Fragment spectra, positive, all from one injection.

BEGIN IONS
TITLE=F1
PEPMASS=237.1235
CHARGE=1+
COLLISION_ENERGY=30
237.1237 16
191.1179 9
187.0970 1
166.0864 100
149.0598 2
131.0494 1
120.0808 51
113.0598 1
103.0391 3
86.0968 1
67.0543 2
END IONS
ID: C12H17N2O3+; most likely C12H16N2O3 as [M+H]+. No structure assigned. Likely class: Carboxylic acids and derivatives. Observed at 291 s.
Chance of each structure for C12H16N2O3 [M+H]+: Ala-phe, CC(N)C(=O)NC(Cc1ccccc1)C(=O)O 31%; other 69%
Peak formulas, by exact mass: 237.1237 C12H17N2O3+ precursor; 191.1179 C11H15N2O+; 166.0864 C9H12NO2+; 120.0808 C8H10N+

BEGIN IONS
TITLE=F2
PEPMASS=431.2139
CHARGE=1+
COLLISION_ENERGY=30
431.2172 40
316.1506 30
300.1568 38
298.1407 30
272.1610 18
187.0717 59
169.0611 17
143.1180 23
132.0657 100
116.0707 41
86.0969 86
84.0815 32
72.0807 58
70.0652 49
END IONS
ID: C18H31N4O8+; most likely C18H30N4O8 as [M+H]+. No structure assigned. Likely class: Carboxylic acids and derivatives. Observed at 292 s.
Peak formulas, by exact mass: 431.2172 C18H31N4O8+ precursor; 316.1506 C13H22N3O6+; 300.1568 C15H24O6+•; 298.1407 C13H20N3O5+; 272.1610 C12H22N3O4+; 187.0717 C7H11N2O4+; 169.0611 C7H9N2O3+; 143.1180 C7H15N2O+; 132.0657 C5H10NO3+; 116.0707 C5H10NO2+; 86.0969 C5H12N+; 84.0815 C5H10N+; 72.0807 C4H10N+; 70.0652 C4H8N+

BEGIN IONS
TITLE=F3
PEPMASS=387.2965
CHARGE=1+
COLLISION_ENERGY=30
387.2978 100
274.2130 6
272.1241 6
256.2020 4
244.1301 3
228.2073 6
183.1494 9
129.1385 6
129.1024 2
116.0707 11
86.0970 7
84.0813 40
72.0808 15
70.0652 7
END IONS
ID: C19H39N4O4+; most likely C19H38N4O4 as [M+H]+. No structure assigned. Likely class: Carboxylic acids and derivatives. Observed at 286 s.
Peak formulas, by exact mass: 387.2978 C19H39N4O4+ precursor; 274.2130 C13H28N3O3+; 256.2020 C13H26N3O2+; 244.1301 C10H18N3O4+; 228.2073 C12H26N3O+; 183.1494 C10H19N2O+; 129.1385 C7H17N2+; 129.1024 C6H13N2O+; 116.0707 C5H10NO2+; 86.0970 C5H12N+; 84.0813 C5H10N+; 72.0808 C4H10N+; 70.0652 C4H8N+

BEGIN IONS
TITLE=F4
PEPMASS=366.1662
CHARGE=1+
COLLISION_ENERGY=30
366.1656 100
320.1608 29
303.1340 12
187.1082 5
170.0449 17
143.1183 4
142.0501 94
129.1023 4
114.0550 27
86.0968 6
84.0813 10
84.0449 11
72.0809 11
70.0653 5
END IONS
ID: Ion formula C17H24N3O6+; adduct and structure open. Another ion of the same compound would help confirm this. Observed at 292 s.
Peak formulas, by exact mass: 366.1656 C17H24N3O6+ precursor; 320.1608 C16H22N3O4+; 303.1340 C16H19N2O4+; 187.1082 C8H15N2O3+; 170.0449 C7H8NO4+; 143.1183 C7H15N2O+; 142.0501 C6H8NO3+; 129.1023 C6H13N2O+; 114.0550 C5H8NO2+; 86.0968 C5H12N+; 84.0813 C5H10N+; 84.0449 C4H6NO+; 72.0809 C4H10N+; 70.0653 C4H8N+

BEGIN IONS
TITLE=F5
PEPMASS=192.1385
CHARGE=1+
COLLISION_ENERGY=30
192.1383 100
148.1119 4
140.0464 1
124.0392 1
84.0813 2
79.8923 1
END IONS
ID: Ion formula C12H18NO+; adduct and structure open. Observed at 290 s.
Peak formulas, by exact mass: 192.1383 C12H18NO+ precursor; 148.1119 C10H14N+; 84.0813 C5H10N+

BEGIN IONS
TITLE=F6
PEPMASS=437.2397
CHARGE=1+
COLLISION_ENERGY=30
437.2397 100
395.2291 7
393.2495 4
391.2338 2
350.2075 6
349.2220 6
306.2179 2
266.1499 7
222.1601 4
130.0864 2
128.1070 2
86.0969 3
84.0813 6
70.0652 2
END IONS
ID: Ion formula C21H33N4O6+; adduct and structure open. Likely class: Carboxylic acids and derivatives. Observed at 286 s.
Peak formulas, by exact mass: 437.2397 C21H33N4O6+ precursor; 395.2291 C19H31N4O5+; 393.2495 C20H33N4O4+; 391.2338 C20H31N4O4+; 350.2075 C18H28N3O4+; 306.2179 C17H28N3O2+; 266.1499 C13H20N3O3+; 222.1601 C12H20N3O+; 130.0864 C6H12NO2+; 128.1070 C7H14NO+; 86.0969 C5H12N+; 84.0813 C5H10N+; 70.0652 C4H8N+

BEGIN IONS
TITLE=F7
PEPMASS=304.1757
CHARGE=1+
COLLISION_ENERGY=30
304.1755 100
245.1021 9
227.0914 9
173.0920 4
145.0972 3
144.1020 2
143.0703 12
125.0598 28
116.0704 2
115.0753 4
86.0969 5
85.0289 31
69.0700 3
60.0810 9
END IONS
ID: acylcarnitine; CAR 7:1;O2; C14H25NO6; [M+H]+. Observed at 290 s.
Peak formulas, by exact mass: 304.1755 C14H26NO6+ precursor; 245.1021 C11H17O6+; 227.0914 C11H15O5+; 144.1020 C7H14NO2+; 143.0703 C7H11O3+; 125.0598 C7H9O2+; 116.0704 C5H10NO2+; 115.0753 C6H11O2+; 86.0969 C5H12N+; 85.0289 C4H5O2+; 69.0700 C5H9+; 60.0810 C3H10N+

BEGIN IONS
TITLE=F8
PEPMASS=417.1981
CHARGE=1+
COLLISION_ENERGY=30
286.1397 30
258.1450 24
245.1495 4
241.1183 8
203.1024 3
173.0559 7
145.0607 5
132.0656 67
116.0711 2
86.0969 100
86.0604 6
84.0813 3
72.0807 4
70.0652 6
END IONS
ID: C17H29N4O8+; most likely C17H28N4O8 as [M+H]+. No structure assigned. Likely class: Carboxylic acids and derivatives. Observed at 286 s.
Chance of each structure for C17H28N4O8 [M+H]+: CCC(C)C(NC(=O)C(CC(=O)O)NC(=O)CN)C(=O)N1CC(O)CC1C(=O)O (in silico) 7%; CC(C)CC(NC(=O)CNC(=O)C(N)CC(=O)O)C(=O)N1CC(O)CC1C(=O)O (in silico) 7%; CCC(C)C(NC(=O)CNC(=O)C(N)CC(=O)O)C(=O)N1CC(O)CC1C(=O)O (in silico) 4%; other 82%
Peak formulas, by exact mass: 286.1397 C12H20N3O5+; 258.1450 C11H20N3O4+; 241.1183 C11H17N2O4+; 173.0559 C6H9N2O4+; 145.0607 C5H9N2O3+; 132.0656 C5H10NO3+; 86.0969 C5H12N+; 86.0604 C4H8NO+; 70.0652 C4H8N+

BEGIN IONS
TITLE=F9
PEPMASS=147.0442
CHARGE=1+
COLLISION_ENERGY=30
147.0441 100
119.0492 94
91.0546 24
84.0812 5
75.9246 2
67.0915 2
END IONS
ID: Ion formula C9H7O2+; adduct and structure open. Observed at 288 s.
Peak formulas, by exact mass: 147.0441 C9H7O2+ precursor; 119.0492 C8H7O+; 91.0546 C7H7+

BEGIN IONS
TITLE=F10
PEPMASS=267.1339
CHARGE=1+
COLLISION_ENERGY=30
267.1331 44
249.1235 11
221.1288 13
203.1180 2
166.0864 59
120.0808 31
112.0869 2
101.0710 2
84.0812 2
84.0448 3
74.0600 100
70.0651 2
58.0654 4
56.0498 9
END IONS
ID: [M+H]+, C13H18N2O4, CC(O)C(N)C(=O)NC(Cc1ccccc1)C(=O)O, H-Thr-Phe-OH [level 2]. Belongs to Organic acids and derivatives / Carboxylic acids and derivatives. Observed at 291 s.
Peak formulas, by exact mass: 267.1331 C13H19N2O4+ precursor; 249.1235 C13H17N2O3+; 221.1288 C12H17N2O2+; 203.1180 C12H15N2O+; 166.0864 C9H12NO2+ (*NC(Cc1ccccc1)C(=O)O); 120.0808 C8H10N+ phenylalanine immonium; 101.0710 C4H9N2O+; 84.0812 C5H10N+; 84.0448 C4H6NO+; 74.0600 C3H8NO+; 70.0651 C4H8N+; 58.0654 C3H8N+; 56.0498 C3H6N+

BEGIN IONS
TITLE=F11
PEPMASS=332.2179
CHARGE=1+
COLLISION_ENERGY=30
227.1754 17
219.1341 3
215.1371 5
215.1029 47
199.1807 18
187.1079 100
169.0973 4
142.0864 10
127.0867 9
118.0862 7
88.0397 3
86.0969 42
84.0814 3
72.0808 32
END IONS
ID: C15H30N3O5+; most likely C15H29N3O5 as [M+H]+. No structure assigned. Observed at 291 s.
Chance of each structure for C15H29N3O5 [M+H]+: Ile-Leu-Ser, CCC(C)C(N)C(=O)NC(CC(C)C)C(=O)NC(CO)C(=O)O 5%; Leu-Ile-Ser, CCC(C)C(NC(=O)C(N)CC(C)C)C(=O)NC(CO)C(=O)O 4%; Ile-Ile-Ser, CCC(C)C(N)C(=O)NC(C(=O)NC(CO)C(=O)O)C(C)CC 4%; other 87%
Peak formulas, by exact mass: 227.1754 C12H23N2O2+; 215.1029 C9H15N2O4+; 199.1807 C11H23N2O+; 187.1079 C8H15N2O3+; 169.0973 C8H13N2O2+; 142.0864 C7H12NO2+; 127.0867 C6H11N2O+; 118.0862 C5H12NO2+; 86.0969 C5H12N+; 72.0808 C4H10N+

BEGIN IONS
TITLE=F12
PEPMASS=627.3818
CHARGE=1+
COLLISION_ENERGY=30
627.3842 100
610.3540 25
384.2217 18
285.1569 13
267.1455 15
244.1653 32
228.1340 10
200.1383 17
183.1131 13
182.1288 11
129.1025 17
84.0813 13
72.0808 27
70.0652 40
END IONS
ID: C28H51N8O8+; most likely C28H50N8O8 as [M+H]+. No structure assigned. Likely class: Polypeptides. Observed at 289 s.
Peak formulas, by exact mass: 627.3842 C28H51N8O8+ precursor; 267.1455 C12H19N4O3+; 244.1653 C11H22N3O3+; 228.1340 C10H18N3O3+; 183.1131 C9H15N2O2+; 182.1288 C9H16N3O+; 129.1025 C6H13N2O+; 84.0813 C5H10N+; 72.0808 C4H10N+; 70.0652 C4H8N+

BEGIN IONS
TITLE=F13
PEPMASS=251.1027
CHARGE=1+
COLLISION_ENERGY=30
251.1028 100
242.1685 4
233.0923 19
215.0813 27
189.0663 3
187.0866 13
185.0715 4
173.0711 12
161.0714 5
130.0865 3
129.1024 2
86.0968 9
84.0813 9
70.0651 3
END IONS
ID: Ion formula C12H15N2O4+; adduct and structure open. Observed at 287 s.
Peak formulas, by exact mass: 251.1028 C12H15N2O4+ precursor; 233.0923 C12H13N2O3+; 215.0813 C12H11N2O2+; 189.0663 C10H9N2O2+; 187.0866 C11H11N2O+; 185.0715 C11H9N2O+; 173.0711 C10H9N2O+; 161.0714 C9H9N2O+; 130.0865 C6H12NO2+; 84.0813 C5H10N+; 70.0651 C4H8N+

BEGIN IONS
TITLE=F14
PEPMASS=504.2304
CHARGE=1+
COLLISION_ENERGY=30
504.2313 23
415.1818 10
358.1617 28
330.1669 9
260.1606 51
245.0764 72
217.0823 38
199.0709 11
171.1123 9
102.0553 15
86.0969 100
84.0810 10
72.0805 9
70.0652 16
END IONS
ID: C20H34N5O10+; most likely C20H33N5O10 as [M+H]+. No structure assigned. Likely class: Polypeptides. Observed at 293 s.
Peak formulas, by exact mass: 504.2313 C20H34N5O10+ precursor; 415.1818 C17H27N4O8+; 358.1617 C15H24N3O7+; 330.1669 C14H24N3O6+; 260.1606 C11H22N3O4+; 245.0764 C9H13N2O6+; 217.0823 C8H13N2O5+; 199.0709 C8H11N2O4+; 171.1123 C8H15N2O2+; 102.0553 C4H8NO2+; 86.0969 C5H12N+; 84.0810 C5H10N+; 72.0805 C4H10N+; 70.0652 C4H8N+

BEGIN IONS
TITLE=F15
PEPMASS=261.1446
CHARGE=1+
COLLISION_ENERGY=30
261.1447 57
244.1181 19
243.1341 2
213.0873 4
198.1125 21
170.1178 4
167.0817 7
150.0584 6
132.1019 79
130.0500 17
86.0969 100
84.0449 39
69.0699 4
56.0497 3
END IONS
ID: [M+H]+ of gamma-Glutamylleucine (C11H20N2O5); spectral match. CC(C)CC(NC(=O)CCC(N)C(=O)O)C(=O)O A positional isomer or stereoisomer could give the same spectrum. Belongs to Carboxylic acids and derivatives. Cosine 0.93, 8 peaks. Observed at 288 s.
Peak formulas, by exact mass: 261.1447 C11H21N2O5+ precursor; 244.1181 C11H18NO5+; 243.1341 C11H19N2O4+; 198.1125 C10H16NO3+; 170.1178 C9H16NO2+; 132.1019 C6H14NO2+; 130.0500 C5H8NO3+; 86.0969 C5H12N+; 84.0449 C4H6NO+; 56.0497 C3H6N+

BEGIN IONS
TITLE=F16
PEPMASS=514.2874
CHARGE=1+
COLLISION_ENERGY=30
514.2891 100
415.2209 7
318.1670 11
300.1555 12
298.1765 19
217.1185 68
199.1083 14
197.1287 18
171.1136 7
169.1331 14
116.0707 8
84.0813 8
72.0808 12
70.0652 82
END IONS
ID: C23H40N5O8+; most likely C23H39N5O8 as [M+H]+. No structure assigned. Likely class: Peptidomimetics. Observed at 294 s.
Chance of each structure for C23H39N5O8 [M+H]+: CC(C)C(N)C(=O)N1CCCC1C(=O)NC(C(=O)N1CCCC1C(=O)NC(C(=O)O)C(C)O)C(C)O (in silico) 19%; other 81%
Peak formulas, by exact mass: 514.2891 C23H40N5O8+ precursor; 318.1670 C13H24N3O6+; 300.1555 C13H22N3O5+; 298.1765 C14H24N3O4+; 217.1185 C9H17N2O4+; 199.1083 C9H15N2O3+; 197.1287 C10H17N2O2+; 171.1136 C8H15N2O2+; 169.1331 C9H17N2O+; 116.0707 C5H10NO2+; 84.0813 C5H10N+; 72.0808 C4H10N+; 70.0652 C4H8N+

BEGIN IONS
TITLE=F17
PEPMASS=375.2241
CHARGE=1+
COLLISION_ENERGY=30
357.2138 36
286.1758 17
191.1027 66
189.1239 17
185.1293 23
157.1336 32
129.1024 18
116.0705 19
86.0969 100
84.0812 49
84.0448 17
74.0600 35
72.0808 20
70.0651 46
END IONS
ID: C16H31N4O6+; most likely C16H30N4O6 as [M+H]+. No structure assigned. Observed at 294 s.
Peak formulas, by exact mass: 357.2138 C16H29N4O5+; 286.1758 C13H24N3O4+; 191.1027 C7H15N2O4+; 189.1239 C8H17N2O3+; 185.1293 C9H17N2O2+; 157.1336 C8H17N2O+; 129.1024 C6H13N2O+; 116.0705 C5H10NO2+; 86.0969 C5H12N+; 84.0812 C5H10N+; 84.0448 C4H6NO+; 74.0600 C3H8NO+; 72.0808 C4H10N+; 70.0651 C4H8N+

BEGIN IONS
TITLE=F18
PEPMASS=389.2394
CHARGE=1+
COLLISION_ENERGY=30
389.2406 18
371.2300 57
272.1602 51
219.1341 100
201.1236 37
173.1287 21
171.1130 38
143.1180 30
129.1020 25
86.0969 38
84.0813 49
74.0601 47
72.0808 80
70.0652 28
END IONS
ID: C17H33N4O6+; most likely C17H32N4O6 as [M+H]+. No structure assigned. Likely class: Polypeptides. Observed at 287 s.
Chance of each structure for C17H32N4O6 [M+H]+: CC(N)C(=O)NC(C(=O)NC(C(=O)NC(C(=O)O)C(C)C)C(C)O)C(C)C 7%; CC(NC(=O)C(N)C(C)C)C(=O)NC(C(=O)NC(C(=O)O)C(C)C)C(C)O (in silico) 6%; CC(N)C(=O)NC(C(=O)NC(C(=O)NC(C(=O)O)C(C)O)C(C)C)C(C)C 3%; other 84%
Peak formulas, by exact mass: 389.2406 C17H33N4O6+ precursor; 371.2300 C17H31N4O5+; 272.1602 C12H22N3O4+; 219.1341 C9H19N2O4+; 201.1236 C9H17N2O3+; 173.1287 C8H17N2O2+; 171.1130 C8H15N2O2+; 143.1180 C7H15N2O+; 129.1020 C6H13N2O+; 86.0969 C5H12N+; 84.0813 C5H10N+; 74.0601 C3H8NO+; 72.0808 C4H10N+; 70.0652 C4H8N+

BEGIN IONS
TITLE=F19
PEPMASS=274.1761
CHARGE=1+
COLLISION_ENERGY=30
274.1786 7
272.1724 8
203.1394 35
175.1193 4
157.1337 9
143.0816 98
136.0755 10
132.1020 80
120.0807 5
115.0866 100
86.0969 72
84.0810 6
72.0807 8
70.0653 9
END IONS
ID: C12H24N3O4+; most likely C12H23N3O4 as [M+H]+. No structure assigned. Observed at 285 s.
Chance of each structure for C12H23N3O4 [M+H]+: Ala-Ala-Leu, CC(C)CC(NC(=O)C(C)NC(=O)C(C)N)C(=O)O 19%; Ala-Ala-Ile, CCC(C)C(NC(=O)C(C)NC(=O)C(C)N)C(=O)O 14%; other 67%
Peak formulas, by exact mass: 203.1394 C9H19N2O3+; 157.1337 C8H17N2O+; 143.0816 C6H11N2O2+; 136.0755 C8H10NO+; 132.1020 C6H14NO2+; 120.0807 C8H10N+; 115.0866 C5H11N2O+; 86.0969 C5H12N+; 84.0810 C5H10N+; 72.0807 C4H10N+; 70.0653 C4H8N+

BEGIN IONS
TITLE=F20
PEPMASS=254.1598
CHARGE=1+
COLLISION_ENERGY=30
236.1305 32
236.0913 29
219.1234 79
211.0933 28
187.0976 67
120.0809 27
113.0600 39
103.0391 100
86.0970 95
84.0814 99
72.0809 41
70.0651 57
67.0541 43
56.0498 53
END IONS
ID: Ion formula C10H24NO6+; adduct and structure open. Observed at 292 s.
Peak formulas, by exact mass: 219.1234 C10H19O5+; 187.0976 C9H15O4+; 113.0600 C6H9O2+; 103.0391 C4H7O3+; 67.0541 C5H7+

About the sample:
Instrument: Thermo Q Exactive Orbitrap
Run type: pooled QC
Sample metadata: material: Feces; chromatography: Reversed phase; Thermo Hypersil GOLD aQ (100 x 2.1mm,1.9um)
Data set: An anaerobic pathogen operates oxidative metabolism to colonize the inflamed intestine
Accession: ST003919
